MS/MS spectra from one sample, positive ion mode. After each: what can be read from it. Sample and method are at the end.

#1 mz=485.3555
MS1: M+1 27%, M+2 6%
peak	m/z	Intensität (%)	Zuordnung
1	339.9210	4
2	184.1675	16	C11H22NO+
3	164.1050	3
4	162.0751	5	C6H12NO4+
5	128.1063	8	C7H14NO+
6	124.1222	3
7	123.1166	11	C9H15+
8	108.0808	4
9	102.0910	100	C5H12NO+
Assignment: C26H49N2O6+; most likely C26H48N2O6 as [M+H]+. No structure assigned. (p = 0.93). Observed at 353 s. Energy setting: 36.
Candidates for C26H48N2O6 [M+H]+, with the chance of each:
  CC1(C)CC(OC(=O)CCC(=O)OC2CC(C)(C)N(CCO)C(C)(C)C2)CC(C)(C)N1CCO: 0.57
  CCON1C(C)(C)CC(OC(=O)CCC(=O)OC2CC(C)(C)N(OCC)C(C)(C)C2)CC1(C)C: 0.04
  something else: 0.39

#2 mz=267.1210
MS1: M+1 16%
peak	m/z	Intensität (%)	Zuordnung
1	219.1193	5
2	211.0928	16
3	167.1060	9	C10H15O2+
4	165.1231	7
5	147.0775	6
6	136.0742	10
7	135.0764	12
8	125.0607	7
9	123.0788	11	C8H11O+
10	122.0697	5
11	121.0640	100	C8H9O+
12	111.0829	6
13	111.0444	9
14	105.0708	13
Assignment: The ion is C14H19O5+. (p = 0.92). Observed at 336 s. Energy setting: 19.

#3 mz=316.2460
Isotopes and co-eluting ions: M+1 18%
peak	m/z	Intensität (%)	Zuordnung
1	316.2468	100	C17H34NO4+ precursor
2	257.1732	22	C14H25O4+ (C3H9N lost)
3	240.0760	12
4	224.0981	13
5	216.1207	9	C10H18NO4+
6	173.1524	14	C10H21O2+
7	159.0801	12	C11H11O+
8	158.1500	10
9	155.1406	15
10	144.0996	23
11	123.1161	30	C9H15+
12	123.0791	21	C8H11O+
13	109.1001	15	C8H13+
14	102.0907	34	C5H12NO+
Assignment: The ion is C17H34NO4+. (p = 1.00). Observed at 358 s. Energy setting: 23.

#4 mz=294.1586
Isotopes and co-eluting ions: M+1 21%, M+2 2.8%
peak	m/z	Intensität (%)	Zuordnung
1	294.1589	63	C18H20N3O+ precursor
2	212.1060	33	C14H14NO+ (C4H6N2 lost)
3	202.1055	7
4	185.1129	15
5	184.1103	73	C13H14N+
6	171.0975	10
7	170.0951	100	C12H12N+
8	139.1094	3
9	123.1143	4
10	102.0912	7
Assignment: Level 2: ondansetron | C18H19N3O | [M+H]+ | Cc1nccn1CC1CCc2c(c3ccccc3n2C)C1=O. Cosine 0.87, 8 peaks. Observed at 350 s. Energy setting: 21.

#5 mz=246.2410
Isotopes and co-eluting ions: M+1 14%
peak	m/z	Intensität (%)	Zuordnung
1	246.2411	100	C14H32NO2+ precursor
2	228.2310	13	C14H30NO+ (H2O lost)
3	202.2153	4	C12H28NO+ (C2H4O lost)
4	188.0706	4
5	175.1103	1
6	147.0780	1
7	146.0594	5
8	137.0471	2
9	126.0926	1
10	119.0442	1
11	118.0653	1
12	107.0843	1	C8H11+
13	106.0863	10	C4H12NO2+
14	102.0909	5	C5H12NO+
Assignment: The ion is C14H32NO2+. (p = 0.98). Observed at 332 s. Energy setting: 17.
Candidates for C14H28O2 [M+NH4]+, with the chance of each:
  Myristic acid, CCCCCCCCCCCCCC(=O)O: 0.25
  something else: 0.75

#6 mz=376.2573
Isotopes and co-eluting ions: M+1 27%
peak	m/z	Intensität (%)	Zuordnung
1	376.2575	100	C21H34N3O3+ precursor
2	303.1885	6
3	302.1849	50	C17H24N3O2+ (C4H10O lost)
4	293.1853	27	C16H25N2O3+ (C5H9N lost)
5	292.2004	31	C16H26N3O2+ (C5H8O lost)
6	275.1739	18	C16H23N2O2+
7	274.1901	3	C16H24N3O+
8	219.1112	3	C12H15N2O2+
9	218.1277	9	C12H16N3O+
10	210.1288	2
11	210.1127	2
12	209.1273	19	C11H17N2O2+
13	208.1432	4	C11H18N3O+
14	125.0701	2	C6H9N2O+
Assignment: The ion is C21H34N3O3+. (p = 0.94). Observed at 353 s. Energy setting: 28.

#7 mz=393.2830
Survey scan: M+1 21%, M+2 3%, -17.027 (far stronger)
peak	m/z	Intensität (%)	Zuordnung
1	377.2599	18
2	376.2571	100	C21H34N3O3+ (NH3 lost)
3	302.1834	20
4	293.1852	7	C16H25N2O3+
5	292.1993	7	C16H26N3O2+
6	275.1755	3
7	209.1271	7	C11H17N2O2+
Assignment: C21H37N4O3+; most likely C21H33N3O3 as [M+NH4]+. No structure assigned. Likely class: Benzene and substituted derivatives. (p = 0.90). Observed at 346 s. Energy setting: 29.
Candidates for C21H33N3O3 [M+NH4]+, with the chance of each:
  CC(C)(C)C(=O)Nc1cc(NC(=O)C(C)(C)C)cc(NC(=O)C(C)(C)C)c1: 0.55
  N-[3,5-bis(2-methylbutanoylamino)phenyl]-2-methylbutanamide, CCC(C)C(=O)Nc1cc(NC(=O)C(C)CC)cc(NC(=O)C(C)CC)c1: 0.05
  something else: 0.40

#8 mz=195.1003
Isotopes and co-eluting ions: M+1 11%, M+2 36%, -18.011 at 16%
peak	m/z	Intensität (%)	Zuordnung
1	168.0721	14
2	167.0683	100	C9H11O3+ (C2H4 lost)
3	166.0855	14
4	149.0576	46
5	144.0929	6
6	138.0645	16
7	135.1163	13
8	135.0434	33	C8H7O2+ (C3H8O lost)
9	124.0775	6
10	123.0793	19	C8H11O+ (C3H4O2 lost)
11	121.0283	15	C7H5O2+ (C4H10O lost)
12	110.0705	10
13	107.0488	7	C7H7O+ (C4H8O2 lost)
14	105.0319	5	C7H5O+ (C4H10O2 lost)
Assignment: The ion is C11H15O3+. (p = 0.95). Observed at 337 s. Energy setting: 13.

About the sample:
Source: Homo sapiens
MS platform: Agilent 6550 QTOF
This injection: material: follicular fluid; method: RPLC positive mode; fertility status: Control; sample source: Follicular fluid
Study: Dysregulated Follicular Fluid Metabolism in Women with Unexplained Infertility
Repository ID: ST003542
